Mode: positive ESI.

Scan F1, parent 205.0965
# big peaks (> 30 %)
188.069 [C11H10NO2+ (NH3 lost)], 205.096 [C11H13N2O2+ precursor]
# mid-size peaks (5–30 %)
146.058, 170.058, 189.072
# small peaks (≤ 5 %)
159.089
ID: Putatively Tryptophan (C11H12N2O2, [M+H]+): NC(Cc1c[nH]c2ccccc12)C(=O)O The isomer O=C(O)CNCc1c[nH]c2ccccc12 fits about as well. Retention 78 s.

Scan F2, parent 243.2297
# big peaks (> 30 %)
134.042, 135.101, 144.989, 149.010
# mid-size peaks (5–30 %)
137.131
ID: Not annotated. Retention 99 s.

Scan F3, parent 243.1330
# big peaks (> 30 %)
197.128 [C10H17N2O2+ (CH2O2 lost)], 243.133 [C11H19N2O4+ precursor]
# mid-size peaks (5–30 %)
86.095 [C5H12N+], 95.048 [C6H7O+], 111.118 [C8H15+], 129.103 [C6H13N2O+], 132.101 [C6H14NO2+], 133.108, 187.104, 199.186, 207.145, 214.035, 225.117
ID: Ion C11H19N2O4+, likely [M+H]+ of C11H18N2O4; structure open. (p = 0.98). Retention 136 s.
Possible structures for C11H18N2O4 [M+H]+ (probability): Pyroglutamylleucine, CC(C)CC(NC(=O)C1CCC(=O)N1)C(=O)O: 38%; PyroglutamylIsoleucine, CCC(C)C(NC(=O)C1CCC(=O)N1)C(=O)O: 18%; not listed: 44%

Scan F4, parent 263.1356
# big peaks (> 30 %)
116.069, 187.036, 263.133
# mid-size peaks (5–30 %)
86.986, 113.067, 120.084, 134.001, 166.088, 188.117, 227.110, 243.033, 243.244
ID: Not annotated. Retention 141 s.

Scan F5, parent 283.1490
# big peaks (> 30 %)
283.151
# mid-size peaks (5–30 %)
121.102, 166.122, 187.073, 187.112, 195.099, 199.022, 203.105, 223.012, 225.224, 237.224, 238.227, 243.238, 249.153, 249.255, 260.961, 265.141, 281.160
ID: No annotation. Retention 144 s.

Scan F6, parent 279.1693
# big peaks (> 30 %)
120.080 [C8H10N+], 279.167 [C15H23N2O3+ precursor]
# mid-size peaks (5–30 %)
86.095 [C5H12N+], 113.048, 118.086 [C5H12NO2+], 121.962, 149.021, 159.116 [C12H15+], 163.149 [C12H19+], 166.087 [C9H12NO2+], 187.066, 195.136 [C12H19O2+ (C3H4N2O lost)], 204.094, 219.057, 232.119, 233.163 [C14H21N2O+ (CH2O2 lost)], 254.159, 277.212
ID: Ion C15H23N2O3+, likely [M+H]+ of C15H22N2O3; structure open. (p = 0.85). Retention 157 s.
Possible structures for C15H22N2O3 [M+H]+ (probability): H-Leu-Phe-OH, CC(C)CC(N)C(=O)NC(Cc1ccccc1)C(=O)O: 18%; H-Ile-Phe, CCC(C)C(N)C(=O)NC(Cc1ccccc1)C(=O)O: 9%; not listed: 73%

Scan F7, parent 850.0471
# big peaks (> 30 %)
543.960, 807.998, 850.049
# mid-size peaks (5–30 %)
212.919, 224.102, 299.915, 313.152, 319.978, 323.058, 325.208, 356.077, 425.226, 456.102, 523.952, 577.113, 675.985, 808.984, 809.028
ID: Not annotated. Retention 189 s.

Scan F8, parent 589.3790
# big peaks (> 30 %)
207.104 [C9H19O3S+], 221.120 [C10H21O3S+], 277.182 [C14H29O3S+]
# mid-size peaks (5–30 %)
85.100 [C6H13+], 97.101 [C7H13+], 111.115, 125.131 [C9H17+], 139.146, 165.057 [C6H13O3S+], 179.071 [C10H11O3+], 193.089 [C8H17O3S+], 235.136 [C11H23O3S+], 278.184, 279.178
# small peaks (≤ 5 %)
99.114, 113.129, 195.210, 295.196
ID: Composition C28H61O8S2+; not identified further. (p = 0.96). Retention 273 s.

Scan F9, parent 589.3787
# big peaks (> 30 %)
207.104 [C9H19O3S+], 277.182 [C14H29O3S+]
# mid-size peaks (5–30 %)
85.099, 97.100 [C7H13+], 99.116 [C7H15+], 111.116 [C8H15+], 125.132 [C9H17+], 165.058 [C6H13O3S+], 179.074 [C7H15O3S+], 193.088 [C8H17O3S+], 221.119 [C10H21O3S+], 235.135 [C11H23O3S+], 278.186, 279.181
# small peaks (≤ 5 %)
113.134, 151.042, 195.209, 295.191
ID: Composition C28H61O8S2+; not identified further. (p = 0.96). Retention 274 s.

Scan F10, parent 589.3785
# big peaks (> 30 %)
207.105 [C9H19O3S+], 221.118 [C13H17O3+], 277.183 [C14H29O3S+], 295.190 [C17H27O4+]
# mid-size peaks (5–30 %)
97.100 [C7H13+], 111.114, 125.129, 165.056 [C6H13O3S+], 179.074 [C7H15O3S+], 193.088 [C8H17O3S+], 195.210 [C14H27+], 197.084 [C7H17O4S+], 208.107, 223.118, 235.135 [C11H23O3S+], 240.228, 278.184, 296.198
ID: Composition C28H61O8S2+; not identified further. (p = 0.96). Retention 283 s.

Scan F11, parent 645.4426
# big peaks (> 30 %)
179.074 [C7H15O3S+], 207.105 [C9H19O3S+], 221.119 [C10H21O3S+], 249.151 [C12H25O3S+], 305.214 [C16H33O3S+]
# mid-size peaks (5–30 %)
85.102 [C6H13+], 97.100 [C7H13+], 113.132 [C8H17+], 125.136, 165.057 [C6H13O3S+], 193.088 [C8H17O3S+], 209.101, 235.135 [C11H23O3S+], 250.157, 263.166, 306.220, 323.221 [C19H31O4+], 367.188
ID: Composition C32H69O8S2+; not identified further. (p = 0.95). Retention 319 s.

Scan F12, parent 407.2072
# big peaks (> 30 %)
327.250 [C17H36NaO4+ (SO3 lost)]
# mid-size peaks (5–30 %)
328.252, 407.204 [C17H36NaO7S+ precursor]
# small peaks (≤ 5 %)
133.083, 329.261
ID: Ion C17H36NaO7S+, likely [M+Na]+ of C17H36O7S; structure open. (p = 0.94). Retention 321 s.
Possible structures for C17H36O7S [M+Na]+ (probability): 2-[2-(2-undecoxyethoxy)ethoxy]ethyl hydrogen sulfate, CCCCCCCCCCCOCCOCCOCCOS(=O)(=O)O: 46%; not listed: 54%

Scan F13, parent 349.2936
# big peaks (> 30 %)
195.121 [C8H19O5+], 349.293 [C19H41O5+ precursor]
# mid-size peaks (5–30 %)
89.060, 107.069, 133.086, 177.113, 199.205 [C13H27O+], 243.231 [C15H31O2+]
# small peaks (≤ 5 %)
90.057, 96.053, 97.100 [C7H13+], 149.086, 153.085, 196.123, 197.128, 261.239, 287.259, 305.269 [C17H37O4+ (C2H4O lost)]
ID: Ion C19H41O5+, likely [M+H]+ of C19H40O5; structure open. (p = 0.94). Retention 332 s.
Possible structures for C19H40O5 [M+H]+ (probability): 2-[2-[2-(2-undecoxyethoxy)ethoxy]ethoxy]ethanol, CCCCCCCCCCCOCCOCCOCCOCCO: 7%; 2-[2-[2-(2-undecan-2-yloxyethoxy)ethoxy]ethoxy]ethanol, CCCCCCCCCC(C)OCCOCCOCCOCCO: 6%; not listed: 87%

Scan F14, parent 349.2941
# big peaks (> 30 %)
195.122 [C8H19O5+], 349.294 [C19H41O5+ precursor]
# mid-size peaks (5–30 %)
89.060, 133.084, 177.111, 196.124, 243.231 [C15H31O2+]
# small peaks (≤ 5 %)
85.099, 97.105, 107.070 [C4H11O3+], 134.087, 151.096 [C6H15O4+], 155.182, 178.112, 199.208, 244.231, 287.257, 305.267 [C17H37O4+ (C2H4O lost)]
ID: Ion C19H41O5+, likely [M+H]+ of C19H40O5; structure open. (p = 0.95). Retention 333 s.
Possible structures for C19H40O5 [M+H]+ (probability): 2-[2-[2-(2-undecoxyethoxy)ethoxy]ethoxy]ethanol, CCCCCCCCCCCOCCOCCOCCOCCO: 7%; 2-[2-[2-(2-undecan-2-yloxyethoxy)ethoxy]ethoxy]ethanol, CCCCCCCCCC(C)OCCOCCOCCOCCO: 6%; not listed: 87%

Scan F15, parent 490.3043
# big peaks (> 30 %)
393.321 [C21H45O6+ (H3NO3S lost)], 410.344
# mid-size peaks (5–30 %)
133.087 [C6H13O3+], 193.133, 239.149 [C10H23O6+], 394.326, 411.359
# small peaks (≤ 5 %)
89.060, 137.096, 151.110, 195.107, 212.988, 243.227, 257.261, 292.232, 407.356, 473.347, 488.332
ID: Ion C21H48NO9S+, likely [M+NH4]+ of C21H44O9S; structure open. (p = 0.91). Retention 339 s.
Possible structures for C21H44O9S [M+NH4]+ (probability): CCCCCCCCCCCOCCOCCOCCOCCOCCOS(=O)(=O)O (in silico): 17%; not listed: 83%

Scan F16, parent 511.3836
# big peaks (> 30 %)
133.086 [C6H13O3+], 177.111 [C8H17O4+], 273.241 [C16H33O3+], 371.228 [C16H35O9+], 511.383 [C26H55O9+ precursor]
# mid-size peaks (5–30 %)
89.058, 117.090 [C6H13O2+], 141.168, 221.137 [C10H21O5+], 229.215 [C14H29O2+], 230.220, 243.233 [C15H31O2+], 265.164 [C12H25O6+], 274.244, 283.174 [C12H27O7+], 327.198, 429.318 [C24H45O6+ (C2H10O3 lost)], 467.354 [C24H51O8+ (C2H4O lost)]
ID: Ion C26H55O9+, likely [M+H]+ of C26H54O9; structure open. (p = 0.94). Retention 346 s.
Possible structures for C26H54O9 [M+H]+ (probability): CCCCCCCCCCOCCOCCOCCOCCOCCOCCOCCOCCO: 27%; not listed: 73%

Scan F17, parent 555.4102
# big peaks (> 30 %)
555.413 [C28H59O10+ precursor]
# mid-size peaks (5–30 %)
89.060 [C4H9O2+], 133.085 [C6H13O3+], 141.164 [C10H21+], 166.138, 177.112 [C8H17O4+], 185.191 [C12H25O+], 219.126, 221.139 [C10H21O5+], 229.213, 265.161, 272.218, 273.244 [C16H33O3+], 274.246, 283.184, 415.254 [C18H39O10+], 416.263, 473.353
ID: Ion C28H59O10+, likely [M+H]+ of C28H58O10; structure open. (p = 0.90). Retention 346 s.
Possible structures for C28H58O10 [M+H]+ (probability): CCCCCCCCCCOCCOCCOCCOCCOCCOCCOCCOCCOCCO: 27%; not listed: 73%

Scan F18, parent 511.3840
# big peaks (> 30 %)
133.084 [C6H13O3+], 177.111 [C8H17O4+], 371.227 [C16H35O9+], 511.384 [C26H55O9+ precursor]
# mid-size peaks (5–30 %)
85.101 [C6H13+], 89.060 [C4H9O2+], 117.091 [C6H13O2+], 141.163 [C10H21+], 178.114, 199.139, 221.142, 229.214, 230.222, 265.163 [C12H25O6+], 273.239, 283.174 [C12H27O7+], 327.203 [C14H31O8+], 429.319 [C24H45O6+ (C2H10O3 lost)]
ID: Ion C26H55O9+, likely [M+H]+ of C26H54O9; structure open. (p = 0.93). Retention 347 s.
Possible structures for C26H54O9 [M+H]+ (probability): CCCCCCCCCCOCCOCCOCCOCCOCCOCCOCCOCCO: 27%; not listed: 73%

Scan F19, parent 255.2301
# big peaks (> 30 %)
219.209 [C16H27+ (2 H2O lost)], 237.222 [C16H29O+ (H2O lost)], 255.232 [C16H31O2+ precursor]
# mid-size peaks (5–30 %)
85.103, 97.099, 107.083, 111.078, 115.077, 121.097, 125.093, 125.131 [C9H17+], 135.114, 149.128, 167.143 [C11H19O+ (C5H12O lost)], 171.136 [C10H19O2+ (C6H12 lost)], 181.158 [C12H21O+ (C4H10O lost)], 199.165, 238.227
ID: Composition C16H31O2+; not identified further. (p = 0.98). Retention 361 s.
Possible structures for C16H30O2 [M+H]+ (probability): 5-hexadecanolide, CCCCCCCCCCCC1CCCC(=O)O1: 18%; not listed: 82%

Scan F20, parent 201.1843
# big peaks (> 30 %)
201.185 [C12H25O2+ precursor]
# mid-size peaks (5–30 %)
99.117 [C7H15+], 109.102 [C8H13+ (C4H12O2 lost)], 125.096, 173.113
ID: Composition C12H25O2+; not identified further. (p = 0.96). Retention 373 s.
Possible structures for C12H24O2 [M+H]+ (probability): 2,4,4,6-tetramethyl-2-(2-methylpropyl)-1,3-dioxane, CC(C)CC1(C)OC(C)CC(C)(C)O1: 18%; 2,6-dimethyldecanoic acid, CCCCC(C)CCCC(C)C(=O)O: 4%; Stigmolone, CC(C)CC(=O)C(C)CCC(C)(C)O: 3%; not listed: 75%

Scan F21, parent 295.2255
# big peaks (> 30 %)
277.214 [C18H29O2+ (H2O lost)]
# mid-size peaks (5–30 %)
95.087, 133.098, 135.117 [C10H15+], 151.106, 189.114, 217.199, 278.220, 279.237
# small peaks (≤ 5 %)
83.051, 125.098, 145.097, 147.116 [C11H15+], 161.133 [C12H17+], 164.147, 217.155, 255.233, 295.224 [C18H31O3+ precursor]
ID: Ion C18H31O3+, likely [M+H]+ of C18H30O3; structure open. (p = 0.95). Retention 375 s.

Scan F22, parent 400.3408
# big peaks (> 30 %)
400.342 [C23H46NO4+ precursor]
# mid-size peaks (5–30 %)
85.027 [C4H5O2+], 296.295 [C19H38NO+]
# small peaks (≤ 5 %)
109.101 [C8H13+], 112.122, 144.094, 147.104, 169.014, 201.148 [C11H21O3+], 239.230, 271.096, 276.266, 281.241, 283.265 [C18H35O2+], 284.266, 297.295, 305.239, 341.265 [C20H37O4+ (C3H9N lost)]
ID: Composition C23H46NO4+; not identified further. (p = 0.98). Retention 381 s.

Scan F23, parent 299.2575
# big peaks (> 30 %)
263.237 [C18H31O+ (2 H2O lost)], 281.248 [C18H33O2+ (H2O lost)]
# mid-size peaks (5–30 %)
111.114, 140.155, 153.089, 163.150, 179.144, 181.160 [C12H21O+], 183.141, 199.171, 211.180, 229.143, 243.199, 262.218, 264.240, 280.242, 282.250, 299.253
ID: Composition C18H35O3+; not identified further. (p = 0.99). Retention 390 s.
Possible structures for C18H34O3 [M+H]+ (probability): FA 18:1+1O, CCCCCCCCC1OC1CCCCCCCC(=O)O: 24%; not listed: 76%

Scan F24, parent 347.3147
# big peaks (> 30 %)
106.086, 151.095 [C6H15O4+]
# mid-size peaks (5–30 %)
85.100 [C6H13+], 88.076, 89.057, 107.090, 121.099, 133.086, 135.093, 147.116 [C11H15+], 185.136, 213.172, 239.192, 284.274, 285.288, 345.240, 345.319, 347.314 [C20H43O4+ precursor]
ID: Ion C20H43O4+, likely [M+H]+ of C20H42O4; structure open. (p = 0.92). Retention 396 s.
Possible structures for C20H42O4 [M+H]+ (probability): 2-[2-(2-tetradecoxyethoxy)ethoxy]ethanol, CCCCCCCCCCCCCCOCCOCCOCCO: 38%; 1-[2-[2-(2-hexoxyethoxy)ethoxy]ethoxy]octane, CCCCCCCCOCCOCCOCCOCCCCCC: 7%; 2-[2-(2-tetradecan-2-yloxyethoxy)ethoxy]ethanol, CCCCCCCCCCCCC(C)OCCOCCOCCO: 4%; not listed: 51%

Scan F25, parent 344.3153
# big peaks (> 30 %)
106.087 [C4H12NO2+], 342.267, 344.317 [C20H42NO3+ precursor]
# mid-size peaks (5–30 %)
88.075 [C4H10NO+], 133.081, 151.095, 163.074, 240.231 [C15H30NO+], 240.269 [C16H34N+], 283.262 [C18H35O2+ (C2H7NO lost)], 326.320
# small peaks (≤ 5 %)
89.058, 97.101 [C7H13+], 105.961, 111.116 [C8H15+], 164.080, 179.180 [C13H23+], 309.225
ID: Ion C20H42NO3+, likely [M+H]+ of C20H41NO3; structure open. Likely class: Fatty Acyls. (p = 0.95). Retention 401 s.
Possible structures for C20H41NO3 [M+H]+ (probability): N,N-bis(2-hydroxyethyl)hexadecanamide, CCCCCCCCCCCCCCCC(=O)N(CCO)CCO: 38%; not listed: 62%

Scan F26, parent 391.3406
# big peaks (> 30 %)
195.122 [C8H19O5+], 391.338 [C22H47O5+ precursor]
# mid-size peaks (5–30 %)
89.060, 133.084, 177.111
# small peaks (≤ 5 %)
85.096, 97.100 [C7H13+], 115.077, 151.099, 177.167, 183.111, 197.231, 211.239, 227.176, 241.220, 267.154, 285.275, 373.274
ID: Ion C22H47O5+, likely [M+H]+ of C22H46O5; structure open. (p = 0.91). Retention 401 s.
Possible structures for C22H46O5 [M+H]+ (probability): 2-[2-[2-(2-tetradecoxyethoxy)ethoxy]ethoxy]ethanol, CCCCCCCCCCCCCCOCCOCCOCCOCCO: 38%; 2-[2-[2-(2-tetradecan-7-yloxyethoxy)ethoxy]ethoxy]ethanol, CCCCCCCC(CCCCCC)OCCOCCOCCOCCO: 6%; 2-[2-[2-(2-tetradecan-6-yloxyethoxy)ethoxy]ethoxy]ethanol, CCCCCCCCC(CCCCC)OCCOCCOCCOCCO: 6%; 1-[2-[2-[2-(2-hexoxyethoxy)ethoxy]ethoxy]ethoxy]octane, CCCCCCCCOCCOCCOCCOCCOCCCCCC: 6%; 1-[2-[2-[2-(2-heptoxyethoxy)ethoxy]ethoxy]ethoxy]heptane, CCCCCCCOCCOCCOCCOCCOCCCCCCC: 4%; not listed: 40%

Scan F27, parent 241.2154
# big peaks (> 30 %)
205.195 [C15H25+ (2 H2O lost)], 223.205 [C15H27O+ (H2O lost)], 241.215 [C15H29O2+ precursor]
# mid-size peaks (5–30 %)
95.087, 109.101 [C8H13+], 123.114, 125.096 [C8H13O+], 135.113, 139.111 [C9H15O+], 149.132, 153.126, 157.120, 163.148 [C12H19+ (C3H10O2 lost)], 167.143 [C11H19O+ (C4H10O lost)], 171.139, 185.157, 206.195, 224.211
ID: Ion C15H29O2+, likely [M+H]+ of C15H28O2; structure open. (p = 0.92). Retention 410 s.

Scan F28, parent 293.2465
# big peaks (> 30 %)
123.116 [C9H15+], 293.246 [C19H33O2+ precursor]
# mid-size peaks (5–30 %)
95.084 [C7H11+], 109.100, 137.131 [C10H17+], 147.113, 151.147 [C11H19+], 157.123 [C9H17O2+], 159.118, 177.135, 180.182, 209.155 [C13H21O2+ (C6H12 lost)], 219.214, 235.174, 243.211 [C18H27+ (CH6O2 lost)], 257.181, 261.220 [C18H29O+ (CH4O lost)], 273.170
ID: Composition C19H33O2+; not identified further. (p = 1.00). Retention 411 s.

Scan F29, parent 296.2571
# big peaks (> 30 %)
219.210 [C16H27+ (C2H7NO2 lost)], 237.220 [C16H29O+ (C2H5NO lost)], 255.230 [C16H31O2+ (C2H3N lost)]
# mid-size peaks (5–30 %)
97.066, 109.100 [C8H13+], 129.091 [C7H13O2+], 135.115, 139.109, 143.104, 149.133 [C11H17+], 153.128 [C10H17O+], 157.118, 163.147 [C12H19+], 167.141, 171.135, 185.152 [C11H21O2+], 238.226, 256.236
ID: Composition C18H34NO2+; not identified further. This ion alone may not settle the call. (p = 0.98). Retention 434 s.

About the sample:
Organism: Homo sapiens
Mass spectrometer: maXis
Preparation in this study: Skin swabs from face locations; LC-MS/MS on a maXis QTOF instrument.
Treatment: Colgate facial cleanser
Material: facial skin swab
Time: day 1, 0 hours after first use
Project: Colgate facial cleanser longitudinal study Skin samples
